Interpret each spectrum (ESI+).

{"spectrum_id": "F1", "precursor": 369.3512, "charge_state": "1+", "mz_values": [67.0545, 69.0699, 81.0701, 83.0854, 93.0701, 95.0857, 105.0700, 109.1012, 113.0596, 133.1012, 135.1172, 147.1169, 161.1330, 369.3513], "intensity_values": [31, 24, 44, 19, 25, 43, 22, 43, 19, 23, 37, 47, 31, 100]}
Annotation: The ion is C27H45+. Likely class: Steroids and steroid derivatives. Retention 0.8 min.

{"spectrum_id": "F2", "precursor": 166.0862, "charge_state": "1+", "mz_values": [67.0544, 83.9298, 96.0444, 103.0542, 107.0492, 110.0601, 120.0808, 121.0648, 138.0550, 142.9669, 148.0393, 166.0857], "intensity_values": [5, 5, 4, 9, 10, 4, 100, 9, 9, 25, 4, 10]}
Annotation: The ion is C9H12NO2+. Retention 0.1 min.

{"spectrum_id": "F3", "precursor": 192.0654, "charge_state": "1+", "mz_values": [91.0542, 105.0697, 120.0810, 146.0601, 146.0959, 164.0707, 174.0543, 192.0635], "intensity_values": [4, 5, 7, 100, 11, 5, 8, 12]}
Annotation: Likely formula C10H9NO3 ([M+H]+, ion C10H10NO3+). Retention 0.1 min.
Ranked candidates for C10H9NO3 [M+H]+: (2-oxo-2,3-dihydro-1H-indol-3-yl)acetic acid, O=C(O)CC1C(O)=Nc2ccccc21: 0.48; 5-hydroxyindole-3-acetic acid, O=C(O)Cc1c[nH]c2ccc(O)cc12: 0.10; none of these: 0.42

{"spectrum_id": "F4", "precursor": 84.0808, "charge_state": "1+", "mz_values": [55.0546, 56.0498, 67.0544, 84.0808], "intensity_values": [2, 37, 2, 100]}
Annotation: The ion is C5H10N+. Retention 1.3 min.

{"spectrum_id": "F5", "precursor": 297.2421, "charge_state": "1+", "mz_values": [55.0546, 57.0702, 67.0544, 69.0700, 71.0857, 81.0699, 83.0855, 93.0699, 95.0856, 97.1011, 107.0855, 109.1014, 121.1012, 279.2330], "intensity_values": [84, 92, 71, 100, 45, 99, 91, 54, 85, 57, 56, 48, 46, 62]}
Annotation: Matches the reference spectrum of FA 18:2;O: C18H32O3, ion [M+H]+. Only the carbons, unsaturation and extra oxygens of the chain are known. Retention 0.1 min.

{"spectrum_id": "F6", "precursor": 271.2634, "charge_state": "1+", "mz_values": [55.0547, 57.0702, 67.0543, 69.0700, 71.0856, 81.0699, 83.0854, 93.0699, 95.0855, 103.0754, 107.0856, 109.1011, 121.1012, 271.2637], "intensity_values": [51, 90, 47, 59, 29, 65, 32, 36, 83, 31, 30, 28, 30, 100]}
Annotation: Likely formula C17H34O2 ([M+H]+, ion C17H35O2+). Likely class: Fatty Acyls. Retention 0.2 min.

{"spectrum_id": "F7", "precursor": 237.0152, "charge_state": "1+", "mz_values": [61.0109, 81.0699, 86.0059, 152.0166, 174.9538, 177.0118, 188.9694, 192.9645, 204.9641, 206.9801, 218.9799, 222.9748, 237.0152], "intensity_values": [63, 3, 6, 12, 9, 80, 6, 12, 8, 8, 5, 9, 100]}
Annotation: Likely formula C10H8N2OS2 ([M+H]+, ion C10H9N2OS2+). Likely class: Benzothiazoles. Retention 0.3 min.
Ranked candidates for C10H8N2OS2 [M+H]+: 2-(4,5-dihydro-1,3-thiazol-2-yl)-1,3-benzothiazol-6-ol, Oc1ccc2nc(C3=NCCS3)sc2c1: 0.16; 2-(4,5-dihydro-1,3-thiazol-2-yl)-1,3-benzothiazol-4-ol, Oc1cccc2sc(C3=NCCS3)nc12: 0.05; 2-(4,5-dihydro-1,3-thiazol-2-yl)-1,2-benzothiazol-3-one, O=c1c2ccccc2sn1C1=NCCS1: 0.05; Oc1cccc2nc(C3=NCCS3)sc12 (in silico): 0.03; none of these: 0.71

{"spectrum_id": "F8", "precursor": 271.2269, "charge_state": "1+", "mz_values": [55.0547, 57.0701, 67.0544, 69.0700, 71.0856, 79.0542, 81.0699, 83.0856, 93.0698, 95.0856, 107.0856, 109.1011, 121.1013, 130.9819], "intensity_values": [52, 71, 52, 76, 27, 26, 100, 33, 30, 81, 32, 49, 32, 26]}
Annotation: The ion is C16H31O3+. Retention 0.4 min.

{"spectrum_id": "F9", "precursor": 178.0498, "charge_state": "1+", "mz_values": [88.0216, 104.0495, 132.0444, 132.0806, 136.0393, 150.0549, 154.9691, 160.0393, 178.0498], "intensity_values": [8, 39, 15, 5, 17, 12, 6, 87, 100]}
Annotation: The ion is C9H8NO3+. Retention 0.1 min.

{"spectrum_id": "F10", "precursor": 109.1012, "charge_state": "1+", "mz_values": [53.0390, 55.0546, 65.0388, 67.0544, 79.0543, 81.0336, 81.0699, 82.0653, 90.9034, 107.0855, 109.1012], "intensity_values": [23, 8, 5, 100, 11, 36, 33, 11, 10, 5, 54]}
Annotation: The ion is C8H13+. Retention 0.7 min.

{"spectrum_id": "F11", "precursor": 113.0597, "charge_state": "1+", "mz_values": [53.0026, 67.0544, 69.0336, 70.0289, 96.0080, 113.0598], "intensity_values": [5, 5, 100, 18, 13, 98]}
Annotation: The ion is C6H9O2+. Retention 0.2 min.
Ranked candidates for C6H10O3 [M+H-H2O]+: (Hydroxyethyl)methacrylate, C=C(C)C(=O)OCCO: 0.15; none of these: 0.85

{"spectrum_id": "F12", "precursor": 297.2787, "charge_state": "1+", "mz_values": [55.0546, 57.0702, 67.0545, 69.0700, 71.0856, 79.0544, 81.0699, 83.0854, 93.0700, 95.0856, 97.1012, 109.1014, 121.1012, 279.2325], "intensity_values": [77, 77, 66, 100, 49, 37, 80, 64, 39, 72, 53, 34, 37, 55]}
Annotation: Formula C19H36O2 ([M+H]+), rings plus double bonds: 2. No structure assigned. Retention 0.2 min.

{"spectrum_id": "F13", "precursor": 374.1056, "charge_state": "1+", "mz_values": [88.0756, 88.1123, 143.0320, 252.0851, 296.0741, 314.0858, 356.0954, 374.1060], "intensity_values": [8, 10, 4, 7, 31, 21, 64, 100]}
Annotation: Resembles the [M+Na]+ spectrum of N-acetylneuraminate (CC(=O)NC1C(O)CC(O)(C(=O)O)OC1C(O)C(O)CO, m/z 332.0952); the precursor differs by +C2H2O. Ion C13H21NNaO10+, neutral C13H21NO10. The scaffold is a hypothesis. Retention 0.3 min.

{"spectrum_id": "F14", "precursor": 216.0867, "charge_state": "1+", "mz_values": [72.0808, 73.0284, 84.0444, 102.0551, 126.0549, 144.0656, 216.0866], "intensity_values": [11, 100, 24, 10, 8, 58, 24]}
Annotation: The ion is C9H14NO5+. Retention 0.1 min.

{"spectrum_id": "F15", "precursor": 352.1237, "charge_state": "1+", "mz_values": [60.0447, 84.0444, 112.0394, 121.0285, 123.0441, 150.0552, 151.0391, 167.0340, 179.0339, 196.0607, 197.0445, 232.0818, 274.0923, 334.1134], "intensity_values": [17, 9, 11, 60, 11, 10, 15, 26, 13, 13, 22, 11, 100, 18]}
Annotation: Level 3: related to the [M+H]+ ion of Aceneuramic acid, CC(=O)NC(C(O)CC(=O)C(=O)O)C(O)C(O)C(O)CO, with +C2H2O (+42.0106 Da). Ion C13H22NO10+, neutral C13H21NO10. Most simply an acetyl group added, position undetermined. Retention 0.3 min.

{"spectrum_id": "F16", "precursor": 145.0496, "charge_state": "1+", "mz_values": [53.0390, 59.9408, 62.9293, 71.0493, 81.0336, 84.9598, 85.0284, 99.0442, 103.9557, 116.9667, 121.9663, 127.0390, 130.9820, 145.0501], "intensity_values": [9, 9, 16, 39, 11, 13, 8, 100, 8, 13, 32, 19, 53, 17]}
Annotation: The ion is C6H9O4+. Retention 0.3 min.

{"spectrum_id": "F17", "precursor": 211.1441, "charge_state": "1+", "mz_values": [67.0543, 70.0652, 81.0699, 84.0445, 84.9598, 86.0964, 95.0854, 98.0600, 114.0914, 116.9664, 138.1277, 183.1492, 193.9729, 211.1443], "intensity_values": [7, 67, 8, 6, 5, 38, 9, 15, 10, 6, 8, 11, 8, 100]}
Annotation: C11H18N2O2, [M+H]+: Cyclo(proline-leucine) or an isomer (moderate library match). CC(C)CC1NC(=O)C2CCCN2C1=O. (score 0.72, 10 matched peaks). Retention 0.9 min.

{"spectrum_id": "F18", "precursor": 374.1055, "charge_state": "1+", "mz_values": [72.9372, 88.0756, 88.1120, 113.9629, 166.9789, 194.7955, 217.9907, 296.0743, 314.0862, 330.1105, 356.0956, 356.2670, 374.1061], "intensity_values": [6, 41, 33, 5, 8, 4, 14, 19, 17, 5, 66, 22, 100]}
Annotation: Likely formula C13H21NO10 ([M+Na]+, ion C13H21NNaO10+). Retention 1.2 min.
Ranked candidates for C13H21NO10 [M+Na]+: N-Acetyl-9-O-acetylneuraminic acid, CC(=O)NC1C(O)CC(O)(C(=O)O)OC1C(O)C(O)COC(C)=O: 0.25; CC(=O)NC1C(OC(C)=O)CC(O)(C(=O)O)OC1C(O)C(O)CO: 0.20; 7-O-Acetyl-N-acetylneuraminic acid, CC(=O)NC1C(O)CC(O)(C(=O)O)OC1C(OC(C)=O)C(O)CO: 0.12; CC(=O)NC1C(O)CC(O)(C(=O)O)OC1C(O)C(CO)OC(C)=O: 0.06; none of these: 0.37

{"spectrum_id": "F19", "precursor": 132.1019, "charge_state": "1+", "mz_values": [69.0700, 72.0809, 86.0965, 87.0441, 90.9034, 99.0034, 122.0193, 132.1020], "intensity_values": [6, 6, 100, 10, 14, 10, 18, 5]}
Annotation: Likely formula C6H13NO2 ([M+H]+, ion C6H14NO2+). Retention 1.0 min.
Ranked candidates for C6H13NO2 [M+H]+: Leucine, CC(C)CC(N)C(=O)O: 0.15; Isoleucine, CCC(C)C(N)C(=O)O: 0.13; Norleucine, CCCCC(N)C(=O)O: 0.03; none of these: 0.69

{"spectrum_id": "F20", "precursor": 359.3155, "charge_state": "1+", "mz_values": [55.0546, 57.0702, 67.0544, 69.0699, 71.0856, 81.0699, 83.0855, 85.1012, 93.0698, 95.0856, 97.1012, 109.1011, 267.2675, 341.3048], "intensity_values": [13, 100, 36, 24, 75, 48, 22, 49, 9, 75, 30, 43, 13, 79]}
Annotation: Likely formula C21H42O4 ([M+H]+, ion C21H43O4+). Retention 0.1 min.

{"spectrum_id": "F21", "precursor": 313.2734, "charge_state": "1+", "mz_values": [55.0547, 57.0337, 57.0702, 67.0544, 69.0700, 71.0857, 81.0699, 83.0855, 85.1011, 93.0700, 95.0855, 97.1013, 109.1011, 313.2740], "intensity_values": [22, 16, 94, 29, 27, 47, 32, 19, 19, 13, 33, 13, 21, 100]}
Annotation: The ion is C19H37O3+. Likely class: Glycerolipids. Retention 0.1 min.

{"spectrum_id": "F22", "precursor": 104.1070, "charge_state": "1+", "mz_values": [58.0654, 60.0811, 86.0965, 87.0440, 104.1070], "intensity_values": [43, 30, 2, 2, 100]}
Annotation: The ion is C5H14NO+. Retention 0.4 min.

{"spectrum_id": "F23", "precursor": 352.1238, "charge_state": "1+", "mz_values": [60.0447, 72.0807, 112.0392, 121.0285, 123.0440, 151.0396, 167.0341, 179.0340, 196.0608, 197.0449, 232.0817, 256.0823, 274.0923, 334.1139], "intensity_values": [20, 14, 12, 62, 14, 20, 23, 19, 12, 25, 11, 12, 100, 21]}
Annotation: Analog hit: Aceneuramic acid | CC(=O)NC(C(O)CC(=O)C(=O)O)C(O)C(O)C(O)CO | [M+H]+ | delta +42.0106 | +C2H2O. That gives C13H21NO10 ([M+H]+). Most simply an acetyl group added, position undetermined. Retention 0.6 min.

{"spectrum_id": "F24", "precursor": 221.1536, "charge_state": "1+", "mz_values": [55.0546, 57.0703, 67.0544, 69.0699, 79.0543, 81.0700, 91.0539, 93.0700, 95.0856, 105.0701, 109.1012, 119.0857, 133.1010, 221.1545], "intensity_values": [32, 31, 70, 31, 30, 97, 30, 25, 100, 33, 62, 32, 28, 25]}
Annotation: The ion is C14H21O2+. Retention 0.1 min.

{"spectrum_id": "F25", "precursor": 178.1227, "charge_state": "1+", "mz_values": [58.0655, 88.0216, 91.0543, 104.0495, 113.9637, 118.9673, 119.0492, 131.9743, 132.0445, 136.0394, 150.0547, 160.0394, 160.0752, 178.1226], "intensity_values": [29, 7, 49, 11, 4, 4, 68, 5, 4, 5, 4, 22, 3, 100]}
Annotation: The ion is C11H16NO+. Retention 0.3 min.
Ranked candidates for C11H16NO [M]+: trimethyl(phenacyl)azanium, C[N+](C)(C)CC(=O)c1ccccc1: 0.31; none of these: 0.69

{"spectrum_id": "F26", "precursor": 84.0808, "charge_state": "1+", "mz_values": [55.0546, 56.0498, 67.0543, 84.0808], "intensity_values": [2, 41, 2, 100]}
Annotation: The ion is C5H10N+. Retention 0.9 min.

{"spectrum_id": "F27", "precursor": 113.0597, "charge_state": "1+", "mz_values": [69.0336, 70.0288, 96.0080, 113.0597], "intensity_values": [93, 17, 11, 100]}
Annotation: The ion is C6H9O2+. Retention 0.7 min.
Ranked candidates for C6H10O3 [M+H-H2O]+: (Hydroxyethyl)methacrylate, C=C(C)C(=O)OCCO: 0.30; none of these: 0.70

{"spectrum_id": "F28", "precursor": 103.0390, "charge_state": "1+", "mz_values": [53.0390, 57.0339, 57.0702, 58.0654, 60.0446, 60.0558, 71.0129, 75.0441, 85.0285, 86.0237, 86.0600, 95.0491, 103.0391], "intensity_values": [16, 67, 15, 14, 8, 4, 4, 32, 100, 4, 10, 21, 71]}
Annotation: Likely formula C4H6O3 ([M+H]+, ion C4H7O3+). Retention 0.1 min.
Ranked candidates for C4H6O3 [M+H]+: 2-Oxobutyric acid, CCC(=O)C(=O)O: 0.12; 3-hydroxy-2-methoxyprop-2-enal, COC(C=O)=CO: 0.10; Methyl pyruvate, COC(=O)C(C)=O: 0.05; Acetoacetic acid, CC(=O)CC(=O)O: 0.04; none of these: 0.69

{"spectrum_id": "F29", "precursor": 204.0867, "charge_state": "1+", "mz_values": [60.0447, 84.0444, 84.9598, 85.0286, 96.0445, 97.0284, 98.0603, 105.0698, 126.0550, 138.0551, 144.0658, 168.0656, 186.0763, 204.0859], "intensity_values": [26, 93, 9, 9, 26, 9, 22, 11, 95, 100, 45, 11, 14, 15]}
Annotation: N-acetylglucosamine, C8H15NO6, [M+H-H2O]+, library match (level 2). SMILES CC(O)=NC1C(O)OC(CO)C(O)C1O The isomer N-Acetyl-D-Mannosamine (CC(=O)NC(C=O)C(O)C(O)C(O)CO) fits about as well. Retention 0.3 min.

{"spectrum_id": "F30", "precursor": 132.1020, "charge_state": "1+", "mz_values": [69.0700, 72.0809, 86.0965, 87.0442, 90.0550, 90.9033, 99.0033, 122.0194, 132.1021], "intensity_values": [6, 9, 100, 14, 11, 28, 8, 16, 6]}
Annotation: Likely formula C6H13NO2 ([M+H]+, ion C6H14NO2+). Retention 0.2 min.
Ranked candidates for C6H13NO2 [M+H]+: Leucine, CC(C)CC(N)C(=O)O: 0.15; Isoleucine, CCC(C)C(N)C(=O)O: 0.13; Norleucine, CCCCC(N)C(=O)O: 0.03; none of these: 0.69

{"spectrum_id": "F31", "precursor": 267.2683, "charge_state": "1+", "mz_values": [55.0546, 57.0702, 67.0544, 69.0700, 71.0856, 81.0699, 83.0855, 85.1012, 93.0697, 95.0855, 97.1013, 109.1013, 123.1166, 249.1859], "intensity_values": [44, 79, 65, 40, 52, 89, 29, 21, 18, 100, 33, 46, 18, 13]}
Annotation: The ion is C18H35O+. Likely class: Fatty Acyls. Retention 0.1 min.

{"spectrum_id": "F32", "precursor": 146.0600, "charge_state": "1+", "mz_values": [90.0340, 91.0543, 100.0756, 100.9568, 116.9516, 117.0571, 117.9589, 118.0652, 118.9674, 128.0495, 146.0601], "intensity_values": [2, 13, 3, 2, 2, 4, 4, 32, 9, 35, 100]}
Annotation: The ion is C9H8NO+. Retention 0.1 min.

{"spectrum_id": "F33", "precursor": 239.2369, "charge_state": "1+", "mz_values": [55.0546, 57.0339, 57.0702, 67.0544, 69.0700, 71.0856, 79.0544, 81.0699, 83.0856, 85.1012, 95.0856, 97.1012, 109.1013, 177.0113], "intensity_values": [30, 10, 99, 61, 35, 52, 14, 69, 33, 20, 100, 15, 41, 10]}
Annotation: The ion is C16H31O+. Likely class: Fatty Acyls. Retention 0.1 min.

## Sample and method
Instrument: Q Exactive
Study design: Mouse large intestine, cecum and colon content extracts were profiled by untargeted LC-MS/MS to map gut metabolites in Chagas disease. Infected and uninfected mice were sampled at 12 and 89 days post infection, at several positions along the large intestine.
Run details: run type: blank; method: reverse phase C8, positive ESI, Q Exactive Plus, ddMS2
Dataset: Mice GIMap Large-Intestine Positive
Repository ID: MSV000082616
